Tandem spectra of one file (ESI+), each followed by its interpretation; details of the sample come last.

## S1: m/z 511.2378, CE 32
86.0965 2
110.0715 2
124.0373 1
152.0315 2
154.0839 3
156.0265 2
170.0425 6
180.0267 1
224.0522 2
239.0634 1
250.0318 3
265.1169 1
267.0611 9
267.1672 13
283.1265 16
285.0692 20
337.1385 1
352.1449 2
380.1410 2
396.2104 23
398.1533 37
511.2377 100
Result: Ion C21H36N4NaO9+, likely [M+Na]+ of C21H36N4O9; structure open. It comes off at 461 s.
Fragment ions: m/z 86.0965 C5H12N+ | m/z 110.0715 C5H8N3+ | m/z 152.0315 C5H7NNaO3+ | m/z 154.0839 C6H13NNaO2+ | m/z 156.0265 C4H7NNaO4+ | m/z 170.0425 C5H9NNaO4+ | m/z 267.0611 C11H11N2O6+ | m/z 283.1265 C11H20N2NaO5+ | m/z 285.0692 C9H14N2NaO7+ | m/z 396.2104 C17H31N3NaO6+ | m/z 398.1533 C15H25N3NaO8+ | m/z 511.2377 C21H36N4NaO9+ precursor

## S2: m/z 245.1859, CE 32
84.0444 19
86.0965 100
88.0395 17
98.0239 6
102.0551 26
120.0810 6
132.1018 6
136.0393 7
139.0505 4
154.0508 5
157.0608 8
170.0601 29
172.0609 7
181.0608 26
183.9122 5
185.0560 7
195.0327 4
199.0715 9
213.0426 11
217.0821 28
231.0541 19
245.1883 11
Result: Ion formula C12H25N2O3+; adduct and structure open. It comes off at 462 s.
Fragment ions: m/z 84.0444 C4H6NO+ | m/z 86.0965 C5H12N+ | m/z 88.0395 C3H6NO2+ | m/z 98.0239 C4H4NO2+ | m/z 102.0551 C4H8NO2+ | m/z 120.0810 C8H10N+ | m/z 132.1018 C6H14NO2+ | m/z 245.1883 C12H25N2O3+ precursor
Ranked candidates for C12H24N2O3 [M+H]+: Leucylleucine, CC(C)CC(N)C(=O)NC(CC(C)C)C(=O)O (0.10) | H-Leu-Ile-OH, CCC(C)C(NC(=O)C(N)CC(C)C)C(=O)O (0.06) | none of these (0.84)

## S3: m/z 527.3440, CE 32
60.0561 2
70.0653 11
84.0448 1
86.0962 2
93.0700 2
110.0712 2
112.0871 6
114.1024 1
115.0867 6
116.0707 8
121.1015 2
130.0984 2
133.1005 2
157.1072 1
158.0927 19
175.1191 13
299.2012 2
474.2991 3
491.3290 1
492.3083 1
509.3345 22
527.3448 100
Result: Ion C26H47N4O7+, likely [M+H]+ of C26H46N4O7; structure open. It comes off at 466 s.
Fragment ions: m/z 70.0653 C4H8N+ | m/z 84.0448 C4H6NO+ | m/z 86.0962 C5H12N+ | m/z 93.0700 C7H9+ | m/z 110.0712 C5H8N3+ | m/z 112.0871 C5H10N3+ | m/z 114.1024 C5H12N3+ | m/z 115.0867 C5H11N2O+ | m/z 116.0707 C5H10NO2+ | m/z 121.1015 C9H13+ | m/z 130.0984 C5H12N3O+ | m/z 133.1005 C10H13+ | m/z 158.0927 C6H12N3O2+ | m/z 175.1191 C6H15N4O2+ | m/z 492.3083 C26H42N3O6+ loss of H2O + NH3 | m/z 509.3345 C26H45N4O6+ loss of H2O | m/z 527.3448 C26H47N4O7+ precursor

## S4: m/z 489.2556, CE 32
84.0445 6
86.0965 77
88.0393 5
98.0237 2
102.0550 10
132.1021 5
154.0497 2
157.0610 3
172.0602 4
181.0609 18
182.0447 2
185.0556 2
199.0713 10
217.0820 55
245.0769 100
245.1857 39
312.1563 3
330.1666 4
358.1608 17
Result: Ion C21H37N4O9+, likely [M+H]+ of C21H36N4O9; structure open. It comes off at 460 s.
Fragment ions: m/z 84.0445 C4H6NO+ | m/z 86.0965 C5H12N+ | m/z 88.0393 C3H6NO2+ | m/z 102.0550 C4H8NO2+ | m/z 132.1021 C6H14NO2+ | m/z 181.0609 C8H9N2O3+ | m/z 199.0713 C8H11N2O4+ | m/z 217.0820 C8H13N2O5+ | m/z 245.0769 C9H13N2O6+ | m/z 245.1857 C12H25N2O3+ | m/z 358.1608 C15H24N3O7+

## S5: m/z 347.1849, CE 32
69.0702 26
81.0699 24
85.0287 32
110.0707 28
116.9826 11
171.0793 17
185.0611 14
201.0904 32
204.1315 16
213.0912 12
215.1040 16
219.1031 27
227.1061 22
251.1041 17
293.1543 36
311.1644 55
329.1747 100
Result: Ion formula C20H27O5+; adduct and structure open. It comes off at 474 s.
Fragment ions: m/z 69.0702 C5H9+ | m/z 81.0699 C6H9+ | m/z 85.0287 C4H5O2+ | m/z 116.9826 C3HO5+ | m/z 201.0904 C13H13O2+ | m/z 213.0912 C14H13O2+ | m/z 227.1061 C15H15O2+ | m/z 293.1543 C20H21O2+ loss of 3 H2O | m/z 311.1644 C20H23O3+ loss of 2 H2O | m/z 329.1747 C20H25O4+ loss of H2O

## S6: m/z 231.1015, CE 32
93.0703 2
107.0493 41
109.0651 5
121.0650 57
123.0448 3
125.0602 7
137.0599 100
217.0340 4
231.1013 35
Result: Ion formula C14H15O3+; adduct and structure open. It comes off at 456 s.
Fragment ions: m/z 107.0493 C7H7O+ | m/z 109.0651 C7H9O+ | m/z 121.0650 C8H9O+ | m/z 125.0602 C7H9O2+ | m/z 137.0599 C8H9O2+ loss of C6H6O | m/z 231.1013 C14H15O3+ precursor

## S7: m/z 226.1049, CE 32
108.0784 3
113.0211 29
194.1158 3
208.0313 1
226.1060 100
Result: Ion C9H17NNaO4+, likely [M+Na]+ of C9H17NO4; structure open. It comes off at 461 s.
Fragment ions: m/z 108.0784 C5H11NNa+ | m/z 113.0211 C3H6NaO3+ | m/z 226.1060 C9H17NNaO4+ precursor
Ranked candidates for C9H17NO4 [M+Na]+: N-Lactoyl-leucine (N-Lac-Leu), CC(C)CC(NC(=O)C(C)O)C(=O)O (0.15) | none of these (0.85)

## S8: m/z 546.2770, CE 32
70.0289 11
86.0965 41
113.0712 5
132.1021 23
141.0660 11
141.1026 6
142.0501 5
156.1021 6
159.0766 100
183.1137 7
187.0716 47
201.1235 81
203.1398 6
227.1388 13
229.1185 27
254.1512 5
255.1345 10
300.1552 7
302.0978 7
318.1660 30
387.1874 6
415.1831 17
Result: Ion C23H40N5O10+, likely [M+H]+ of C23H39N5O10; structure open. It comes off at 464 s.
Fragment ions: m/z 70.0289 C3H4NO+ | m/z 86.0965 C5H12N+ | m/z 113.0712 C5H9N2O+ | m/z 132.1021 C6H14NO2+ | m/z 141.0660 C6H9N2O2+ | m/z 141.1026 C7H13N2O+ | m/z 142.0501 C6H8NO3+ | m/z 156.1021 C8H14NO2+ | m/z 159.0766 C6H11N2O3+ | m/z 183.1137 C9H15N2O2+ | m/z 187.0716 C7H11N2O4+ | m/z 201.1235 C9H17N2O3+ | m/z 203.1398 C9H19N2O3+ | m/z 227.1388 C11H19N2O3+ | m/z 229.1185 C10H17N2O4+ | m/z 255.1345 C12H19N2O4+ | m/z 300.1552 C13H22N3O5+ | m/z 302.0978 C11H16N3O7+ | m/z 318.1660 C13H24N3O6+ | m/z 387.1874 C16H27N4O7+ | m/z 415.1831 C17H27N4O8+

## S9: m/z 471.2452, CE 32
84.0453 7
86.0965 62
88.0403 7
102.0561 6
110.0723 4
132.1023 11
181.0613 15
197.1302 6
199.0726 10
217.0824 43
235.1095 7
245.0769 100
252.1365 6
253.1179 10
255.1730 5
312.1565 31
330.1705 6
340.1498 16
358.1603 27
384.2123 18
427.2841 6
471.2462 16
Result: Ion formula C21H35N4O8+; adduct and structure open. It comes off at 462 s.
Fragment ions: m/z 84.0453 C4H6NO+ | m/z 86.0965 C5H12N+ | m/z 88.0403 C3H6NO2+ | m/z 110.0723 C5H8N3+ | m/z 132.1023 C6H14NO2+ | m/z 181.0613 C8H9N2O3+ | m/z 217.0824 C8H13N2O5+ | m/z 245.0769 C9H13N2O6+ | m/z 253.1179 C12H17N2O4+ | m/z 312.1565 C14H22N3O5+ | m/z 330.1705 C19H24NO4+ | m/z 340.1498 C15H22N3O6+ | m/z 358.1603 C15H24N3O7+ | m/z 384.2123 C18H30N3O6+ loss of C3H5NO2 | m/z 471.2462 C21H35N4O8+ precursor

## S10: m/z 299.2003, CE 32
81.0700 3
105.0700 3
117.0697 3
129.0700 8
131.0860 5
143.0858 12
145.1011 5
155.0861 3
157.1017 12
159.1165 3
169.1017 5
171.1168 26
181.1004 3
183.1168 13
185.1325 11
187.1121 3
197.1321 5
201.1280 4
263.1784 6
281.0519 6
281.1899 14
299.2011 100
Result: Ion formula C20H27O2+; adduct and structure open. It comes off at 473 s.
Fragment ions: m/z 81.0700 C6H9+ | m/z 105.0700 C8H9+ | m/z 117.0697 C9H9+ | m/z 129.0700 C10H9+ | m/z 131.0860 C10H11+ | m/z 143.0858 C11H11+ | m/z 145.1011 C11H13+ | m/z 155.0861 C12H11+ | m/z 157.1017 C12H13+ | m/z 159.1165 C12H15+ | m/z 169.1017 C13H13+ | m/z 171.1168 C13H15+ | m/z 181.1004 C14H13+ | m/z 183.1168 C14H15+ | m/z 185.1325 C14H17+ | m/z 187.1121 C13H15O+ | m/z 197.1321 C15H17+ | m/z 201.1280 C14H17O+ loss of C6H10O | m/z 281.1899 C20H25O+ loss of H2O | m/z 299.2011 C20H27O2+ precursor

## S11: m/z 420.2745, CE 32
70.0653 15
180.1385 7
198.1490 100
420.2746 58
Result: Best ion formula, uncertain: C24H38NO5+. It comes off at 469 s.
Fragment ions: m/z 70.0653 C4H8N+ | m/z 180.1385 C11H18NO+ | m/z 198.1490 C11H20NO2+ | m/z 420.2746 C24H38NO5+ precursor

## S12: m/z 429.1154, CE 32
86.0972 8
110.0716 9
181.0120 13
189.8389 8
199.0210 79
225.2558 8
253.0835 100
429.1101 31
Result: Ion formula C20H22NaO9+; adduct and structure open. It comes off at 457 s.
Fragment ions: m/z 199.0210 C6H8NaO6+ | m/z 253.0835 C14H14NaO3+

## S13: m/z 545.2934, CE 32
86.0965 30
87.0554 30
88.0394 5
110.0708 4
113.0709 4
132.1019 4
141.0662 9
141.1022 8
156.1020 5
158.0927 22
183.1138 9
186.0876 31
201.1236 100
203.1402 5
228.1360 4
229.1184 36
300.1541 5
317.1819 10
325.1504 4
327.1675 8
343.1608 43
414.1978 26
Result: Ion C23H41N6O9+, likely [M+H]+ of C23H40N6O9; structure open. It comes off at 460 s.
Fragment ions: m/z 86.0965 C5H12N+ | m/z 87.0554 C3H7N2O+ | m/z 88.0394 C3H6NO2+ | m/z 132.1019 C6H14NO2+ | m/z 141.0662 C6H9N2O2+ | m/z 141.1022 C7H13N2O+ | m/z 156.1020 C8H14NO2+ | m/z 158.0927 C6H12N3O2+ | m/z 183.1138 C9H15N2O2+ | m/z 186.0876 C7H12N3O3+ | m/z 201.1236 C9H17N2O3+ | m/z 203.1402 C9H19N2O3+ | m/z 229.1184 C10H17N2O4+ | m/z 317.1819 C13H25N4O5+ | m/z 327.1675 C14H23N4O5+ | m/z 343.1608 C14H23N4O6+ | m/z 414.1978 C17H28N5O7+

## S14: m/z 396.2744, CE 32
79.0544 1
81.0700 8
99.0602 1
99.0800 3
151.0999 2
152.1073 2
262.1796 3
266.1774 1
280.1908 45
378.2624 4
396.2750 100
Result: Best ion formula, uncertain: C22H38NO5+. It comes off at 462 s.
Fragment ions: m/z 81.0700 C6H9+ | m/z 99.0800 C6H11O+ | m/z 262.1796 C16H24NO2+ | m/z 280.1908 C16H26NO3+ | m/z 396.2750 C22H38NO5+ precursor

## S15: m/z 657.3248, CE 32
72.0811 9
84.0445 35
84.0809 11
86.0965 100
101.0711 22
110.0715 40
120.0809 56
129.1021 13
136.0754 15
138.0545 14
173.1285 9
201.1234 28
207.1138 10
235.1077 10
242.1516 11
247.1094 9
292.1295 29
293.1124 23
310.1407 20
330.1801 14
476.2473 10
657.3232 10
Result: Ion C32H45N6O9+, likely [M+H]+ of C32H44N6O9; structure open. It comes off at 469 s.
Fragment ions: m/z 72.0811 C4H10N+ | m/z 84.0445 C4H6NO+ | m/z 84.0809 C5H10N+ | m/z 86.0965 C5H12N+ | m/z 101.0711 C4H9N2O+ | m/z 110.0715 C5H8N3+ | m/z 120.0809 C8H10N+ | m/z 129.1021 C6H13N2O+ | m/z 136.0754 C8H10NO+ | m/z 138.0545 C7H8NO2+ | m/z 173.1285 C8H17N2O2+ | m/z 201.1234 C9H17N2O3+ | m/z 207.1138 C11H15N2O2+ | m/z 235.1077 C12H15N2O3+ | m/z 292.1295 C14H18N3O4+ | m/z 310.1407 C14H20N3O5+ | m/z 330.1801 C16H22N6O2+• | m/z 657.3232 C32H45N6O9+ precursor
Ranked candidates for C32H44N6O9 [M+H]+: CCC(C)C(NC(=O)C(CO)NC(=O)C(N)Cc1ccccc1)C(=O)NC(CCC(N)=O)C(=O)NC(Cc1ccc(O)cc1)C(=O)O (in silico) (0.18) | none of these (0.82)

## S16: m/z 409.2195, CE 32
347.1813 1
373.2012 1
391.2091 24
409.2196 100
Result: Ion C20H34NaO7+, likely [M+Na]+ of C20H34O7; structure open. It comes off at 452 s.
Fragment ions: m/z 391.2091 C20H32NaO6+ loss of H2O | m/z 409.2196 C20H34NaO7+ precursor
Ranked candidates for C20H34O7 [M+Na]+: Rhodojaponin VI, CC1(O)CC23CC(O)C4(O)C(C(O)C(O)C4(C)C)C(C)(O)C2CCC1C3O (0.12) | CC(O)CCCC(O)C=CC1C(O)CC(O)C1CC(=O)CCCCC(=O)O (0.11) | Kalmitoxin I, CC1(O)CC23C(O)C1CCC2C(C)(O)C1CC(O)C(C)(C)C1(O)C(O)C3O (0.05) | none of these (0.72)

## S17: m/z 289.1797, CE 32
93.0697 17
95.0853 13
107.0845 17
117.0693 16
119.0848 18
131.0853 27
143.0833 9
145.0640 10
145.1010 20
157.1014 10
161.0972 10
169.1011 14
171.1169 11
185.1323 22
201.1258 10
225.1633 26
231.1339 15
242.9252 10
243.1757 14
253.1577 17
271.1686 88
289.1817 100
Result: Ion formula C18H25O3+; adduct and structure open. It comes off at 475 s.
Fragment ions: m/z 93.0697 C7H9+ | m/z 95.0853 C7H11+ | m/z 117.0693 C9H9+ | m/z 119.0848 C9H11+ | m/z 131.0853 C10H11+ | m/z 145.0640 C10H9O+ | m/z 145.1010 C11H13+ | m/z 157.1014 C12H13+ | m/z 169.1011 C13H13+ | m/z 171.1169 C13H15+ | m/z 185.1323 C14H17+ | m/z 225.1633 C17H21+ loss of CH2O2 + H2O | m/z 271.1686 C18H23O2+ loss of H2O | m/z 289.1817 C18H25O3+ precursor

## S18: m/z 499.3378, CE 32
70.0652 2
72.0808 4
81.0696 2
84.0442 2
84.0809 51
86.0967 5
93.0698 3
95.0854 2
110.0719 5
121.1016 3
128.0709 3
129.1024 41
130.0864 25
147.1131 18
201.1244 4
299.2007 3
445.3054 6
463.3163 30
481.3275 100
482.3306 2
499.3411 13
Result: Ion C26H47N2O7+, likely [M+H]+ of C26H46N2O7; structure open. It comes off at 460 s.
Fragment ions: m/z 84.0809 C5H10N+ | m/z 86.0967 C5H12N+ | m/z 129.1024 C6H13N2O+ | m/z 130.0864 C6H12NO2+ | m/z 147.1131 C6H15N2O2+ | m/z 445.3054 C26H41N2O4+ loss of 3 H2O | m/z 463.3163 C26H43N2O5+ loss of 2 H2O | m/z 481.3275 C26H45N2O6+ loss of H2O | m/z 499.3411 C26H47N2O7+ precursor

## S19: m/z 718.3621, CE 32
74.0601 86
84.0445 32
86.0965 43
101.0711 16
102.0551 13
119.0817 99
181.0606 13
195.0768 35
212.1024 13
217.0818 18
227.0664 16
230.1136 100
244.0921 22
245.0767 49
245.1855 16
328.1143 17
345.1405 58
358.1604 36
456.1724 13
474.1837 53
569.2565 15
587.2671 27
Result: Ion C30H52N7O13+, likely [M+H]+ of C30H51N7O13; structure open. It comes off at 457 s.
Fragment ions: m/z 74.0601 C3H8NO+ | m/z 84.0445 C4H6NO+ | m/z 86.0965 C5H12N+ | m/z 101.0711 C4H9N2O+ | m/z 102.0551 C4H8NO2+ | m/z 119.0817 C4H11N2O2+ | m/z 181.0606 C8H9N2O3+ | m/z 195.0768 C9H11N2O3+ | m/z 212.1024 C9H14N3O3+ | m/z 217.0818 C8H13N2O5+ | m/z 227.0664 C9H11N2O5+ | m/z 230.1136 C9H16N3O4+ | m/z 244.0921 C9H14N3O5+ | m/z 245.0767 C9H13N2O6+ | m/z 245.1855 C12H25N2O3+ | m/z 474.1837 C18H28N5O10+ | m/z 569.2565 C24H37N6O10+ | m/z 587.2671 C24H39N6O11+

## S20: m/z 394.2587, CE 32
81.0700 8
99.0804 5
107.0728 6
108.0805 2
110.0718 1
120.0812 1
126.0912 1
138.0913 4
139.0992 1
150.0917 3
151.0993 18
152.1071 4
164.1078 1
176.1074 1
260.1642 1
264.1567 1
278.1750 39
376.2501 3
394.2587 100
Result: Ion formula C22H36NO5+; adduct and structure open. It comes off at 458 s.
Fragment ions: m/z 81.0700 C6H9+ | m/z 99.0804 C6H11O+ | m/z 107.0728 C7H9N+• | m/z 108.0805 C7H10N+ | m/z 138.0913 C8H12NO+ | m/z 150.0917 C9H12NO+ | m/z 151.0993 C9H13NO+• | m/z 152.1071 C9H14NO+ | m/z 278.1750 C16H24NO3+ | m/z 394.2587 C22H36NO5+ precursor

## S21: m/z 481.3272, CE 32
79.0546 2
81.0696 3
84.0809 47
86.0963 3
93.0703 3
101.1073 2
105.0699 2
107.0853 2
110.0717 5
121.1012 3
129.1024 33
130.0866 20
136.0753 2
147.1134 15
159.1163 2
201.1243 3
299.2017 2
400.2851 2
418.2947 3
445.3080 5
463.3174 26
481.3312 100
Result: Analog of Lys-bMCA (CC(CCC(=O)NC(CCCCN)C(=O)O)C1CCC2C3C(O)C(O)C4CC(O)CCC4(C)C3CCC12C); mass difference -56.0626, -C4H8. Formula C26H44N2O6, [M+H]+. The scaffold is a hypothesis. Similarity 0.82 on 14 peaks. May be an in-source fragment of S18. It comes off at 460 s.
Fragment ions: m/z 81.0696 C6H9+ | m/z 84.0809 C5H10N+ | m/z 101.1073 C5H13N2+ | m/z 105.0699 C8H9+ | m/z 129.1024 C6H13N2O+ | m/z 130.0866 C6H12NO2+ | m/z 147.1134 C6H15N2O2+ | m/z 159.1163 C12H15+ | m/z 445.3080 C26H41N2O4+ loss of 2 H2O | m/z 463.3174 C26H43N2O5+ loss of H2O | m/z 481.3312 C26H45N2O6+ precursor

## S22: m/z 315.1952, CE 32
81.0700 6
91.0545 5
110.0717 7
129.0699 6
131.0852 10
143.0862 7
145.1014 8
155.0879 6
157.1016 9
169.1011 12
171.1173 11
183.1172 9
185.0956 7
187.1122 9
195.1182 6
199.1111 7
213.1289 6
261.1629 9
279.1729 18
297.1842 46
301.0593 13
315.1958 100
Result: Ion formula C20H27O3+; adduct and structure open. It comes off at 454 s.
Fragment ions: m/z 81.0700 C6H9+ | m/z 91.0545 C7H7+ | m/z 129.0699 C10H9+ | m/z 131.0852 C10H11+ | m/z 143.0862 C11H11+ | m/z 145.1014 C11H13+ | m/z 157.1016 C12H13+ | m/z 169.1011 C13H13+ | m/z 171.1173 C13H15+ | m/z 183.1172 C14H15+ | m/z 185.0956 C13H13O+ | m/z 187.1122 C13H15O+ | m/z 199.1111 C14H15O+ | m/z 297.1842 C20H25O2+ loss of H2O | m/z 315.1958 C20H27O3+ precursor

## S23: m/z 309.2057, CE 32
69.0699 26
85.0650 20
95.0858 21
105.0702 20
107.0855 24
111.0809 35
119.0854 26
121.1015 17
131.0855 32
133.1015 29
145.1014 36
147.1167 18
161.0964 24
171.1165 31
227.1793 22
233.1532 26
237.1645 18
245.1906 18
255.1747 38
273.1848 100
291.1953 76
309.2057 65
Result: Ion formula C18H29O4+; adduct and structure open. It comes off at 453 s.
Fragment ions: m/z 69.0699 C5H9+ | m/z 85.0650 C5H9O+ | m/z 95.0858 C7H11+ | m/z 105.0702 C8H9+ | m/z 107.0855 C8H11+ | m/z 111.0809 C7H11O+ | m/z 119.0854 C9H11+ | m/z 121.1015 C9H13+ | m/z 131.0855 C10H11+ | m/z 133.1015 C10H13+ | m/z 145.1014 C11H13+ | m/z 147.1167 C11H15+ | m/z 161.0964 C11H13O+ | m/z 227.1793 C17H23+ loss of CH6O4 | m/z 233.1532 C15H21O2+ loss of C3H8O2 | m/z 237.1645 C18H21+ loss of H8O4 | m/z 245.1906 C17H25O+ loss of CH2O2 + H2O | m/z 255.1747 C18H23O+ loss of 3 H2O | m/z 273.1848 C18H25O2+ loss of 2 H2O | m/z 291.1953 C18H27O3+ loss of H2O | m/z 309.2057 C18H29O4+ precursor

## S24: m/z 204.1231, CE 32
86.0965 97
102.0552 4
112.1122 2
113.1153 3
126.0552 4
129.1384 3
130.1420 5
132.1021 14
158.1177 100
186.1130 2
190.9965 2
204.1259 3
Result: Ion formula C9H18NO4+; adduct and structure open. Likely class: Carboxylic acids and derivatives. It comes off at 461 s.
Fragment ions: m/z 86.0965 C5H12N+ | m/z 102.0552 C4H8NO2+ | m/z 132.1021 C6H14NO2+ loss of C3H4O2 | m/z 158.1177 C8H16NO2+ loss of CH2O2

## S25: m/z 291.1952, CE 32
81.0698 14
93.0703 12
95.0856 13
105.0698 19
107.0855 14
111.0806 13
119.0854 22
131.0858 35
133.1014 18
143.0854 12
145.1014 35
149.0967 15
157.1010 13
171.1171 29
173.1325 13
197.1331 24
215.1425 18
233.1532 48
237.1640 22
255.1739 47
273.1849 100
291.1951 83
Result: Ion formula C18H27O3+; adduct and structure open. It comes off at 452 s.
Fragment ions: m/z 81.0698 C6H9+ | m/z 93.0703 C7H9+ | m/z 95.0856 C7H11+ | m/z 105.0698 C8H9+ | m/z 107.0855 C8H11+ | m/z 111.0806 C7H11O+ | m/z 119.0854 C9H11+ | m/z 131.0858 C10H11+ | m/z 133.1014 C10H13+ | m/z 143.0854 C11H11+ | m/z 145.1014 C11H13+ | m/z 149.0967 C10H13O+ | m/z 157.1010 C12H13+ | m/z 171.1171 C13H15+ | m/z 173.1325 C13H17+ | m/z 197.1331 C15H17+ loss of C3H10O3 | m/z 215.1425 C15H19O+ loss of C3H8O2 | m/z 233.1532 C15H21O2+ loss of C3H6O | m/z 237.1640 C18H21+ loss of 3 H2O | m/z 255.1739 C18H23O+ loss of 2 H2O | m/z 273.1849 C18H25O2+ loss of H2O | m/z 291.1951 C18H27O3+ precursor

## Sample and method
Species: Homo sapiens
Mass spectrometer: Thermo Q Exactive HF-X Orbitrap
Study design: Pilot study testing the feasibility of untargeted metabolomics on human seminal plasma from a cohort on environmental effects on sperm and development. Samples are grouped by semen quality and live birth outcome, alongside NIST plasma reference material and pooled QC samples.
Sample: material: seminal plasma; birth outcome: Live birth; clinical group: normal semen quality; chromatography: Reversed phase; Acquity UPLC HSS T3 C18 (100 x 2.1mm, 1.8um)
Title: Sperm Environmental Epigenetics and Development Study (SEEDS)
